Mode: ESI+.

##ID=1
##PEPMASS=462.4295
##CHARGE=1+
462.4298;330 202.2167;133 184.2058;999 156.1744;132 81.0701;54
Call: Ion formula C30H56NO2+; adduct and structure open. Class: Fatty Acyls. RT 18.8 min.
Peaks:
- 81.0701 C6H9+
- 156.1744 C10H22N+
- 184.2058 C12H26N+
- 202.2167 C12H28NO+
- 462.4298 C30H56NO2+ precursor

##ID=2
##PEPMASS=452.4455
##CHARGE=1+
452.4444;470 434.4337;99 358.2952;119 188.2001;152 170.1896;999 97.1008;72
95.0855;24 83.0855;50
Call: Ion formula probably C29H58NO2+. RT 19.7 min.
Peaks:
- 83.0855 C6H11+
- 97.1008 C7H13+
- 170.1896 C11H24N+
- 188.2001 C11H26NO+
- 434.4337 C29H56NO+ (H2O lost)
- 452.4444 C29H58NO2+ precursor

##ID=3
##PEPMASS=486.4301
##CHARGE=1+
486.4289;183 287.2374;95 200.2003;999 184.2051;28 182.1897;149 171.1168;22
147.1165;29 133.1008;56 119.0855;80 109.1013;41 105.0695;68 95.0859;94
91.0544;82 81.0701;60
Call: Formula C32H55NO2 ([M+H]+), rings plus double bonds: 6. No structure assigned. RT 19.8 min.
Peaks:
- 81.0701 C6H9+
- 91.0544 C7H7+
- 95.0859 C7H11+
- 105.0695 C8H9+
- 109.1013 C8H13+
- 119.0855 C9H11+
- 133.1008 C10H13+
- 182.1897 C12H24N+
- 200.2003 C12H26NO+
- 287.2374 C20H31O+
- 486.4289 C32H56NO2+ precursor

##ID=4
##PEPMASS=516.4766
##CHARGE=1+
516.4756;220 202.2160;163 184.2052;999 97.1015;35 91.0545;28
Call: Ion formula C34H62NO2+; adduct and structure open. RT 20.0 min.
Peaks:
- 184.2052 C12H26N+
- 202.2160 C12H28NO+
- 516.4756 C34H62NO2+ precursor

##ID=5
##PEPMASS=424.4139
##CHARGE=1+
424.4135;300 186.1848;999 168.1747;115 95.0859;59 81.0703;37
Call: Ion formula C27H54NO2+; adduct and structure open. RT 20.0 min.
Peaks:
- 95.0859 C7H11+
- 168.1747 C11H22N+
- 186.1848 C11H24NO+
- 424.4135 C27H54NO2+ precursor

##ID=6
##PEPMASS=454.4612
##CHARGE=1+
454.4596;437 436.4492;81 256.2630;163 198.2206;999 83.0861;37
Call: C29H60NO2+; most likely C29H59NO2 as [M+H]+. No structure assigned. RT 20.4 min.
Peaks:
- 198.2206 C13H28N+
- 256.2630 C16H34NO+
- 436.4492 C29H58NO+ (H2O lost)
- 454.4596 C29H60NO2+ precursor

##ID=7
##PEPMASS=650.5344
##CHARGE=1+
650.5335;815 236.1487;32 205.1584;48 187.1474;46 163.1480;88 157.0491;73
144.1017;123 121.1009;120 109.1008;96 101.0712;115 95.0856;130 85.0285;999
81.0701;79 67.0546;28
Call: Level 4: C39H72NO6+. RT 21.0 min.
Peaks:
- 81.0701 C6H9+
- 85.0285 C4H5O2+
- 95.0856 C7H11+
- 109.1008 C8H13+
- 121.1009 C9H13+
- 157.0491 C7H9O4+
- 163.1480 C12H19+
- 187.1474 C14H19+
- 205.1584 C14H21O+
- 650.5335 C39H72NO6+ precursor

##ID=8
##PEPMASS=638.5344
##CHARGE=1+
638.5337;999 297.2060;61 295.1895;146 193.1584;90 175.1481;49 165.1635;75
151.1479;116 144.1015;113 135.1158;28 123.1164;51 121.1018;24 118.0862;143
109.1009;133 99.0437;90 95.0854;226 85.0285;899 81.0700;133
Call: Precursor ion composition C38H72NO6+; no structure assigned. RT 21.0 min.
Peaks:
- 81.0700 C6H9+
- 85.0285 C4H5O2+
- 95.0854 C7H11+
- 99.0437 C5H7O2+
- 109.1009 C8H13+
- 123.1164 C9H15+
- 151.1479 C11H19+
- 165.1635 C12H21+
- 175.1481 C13H19+
- 193.1584 C13H21O+
- 295.1895 C17H27O4+
- 297.2060 C17H29O4+
- 638.5337 C38H72NO6+ precursor

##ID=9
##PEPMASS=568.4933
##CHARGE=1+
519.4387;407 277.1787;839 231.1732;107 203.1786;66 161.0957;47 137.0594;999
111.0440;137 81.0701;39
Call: The ion is best explained as C34H66NO5+. RT 22.1 min.
Peaks:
- 111.0440 C6H7O2+
- 137.0594 C8H9O2+
- 161.0957 C11H13O+
- 203.1786 C15H23+
- 231.1732 C16H23O+
- 277.1787 C17H25O3+
- 519.4387 C33H59O4+ (CH7NO lost)

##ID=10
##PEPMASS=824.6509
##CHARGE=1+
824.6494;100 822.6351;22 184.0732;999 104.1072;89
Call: C48H91NO7P+; most likely C48H90NO7P as [M+H]+. No structure assigned. Class: Glycerophospholipids. RT 23.7 min.
Peaks:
- 104.1072 C5H14NO+
- 184.0732 C5H15NO4P+
- 824.6494 C48H91NO7P+ precursor

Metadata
Organism or sample type: Orbicella faveolata
Instrument: impact II
Study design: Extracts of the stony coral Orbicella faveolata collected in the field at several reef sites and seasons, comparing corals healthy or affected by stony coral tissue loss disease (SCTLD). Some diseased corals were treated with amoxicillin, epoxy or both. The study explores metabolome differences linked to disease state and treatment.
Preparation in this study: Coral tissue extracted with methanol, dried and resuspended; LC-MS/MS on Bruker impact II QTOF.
Setting: Sand
Treatment: amoxicillin
Material: coral tissue extract
Health: SCTLD present
Time: Summer
Dataset: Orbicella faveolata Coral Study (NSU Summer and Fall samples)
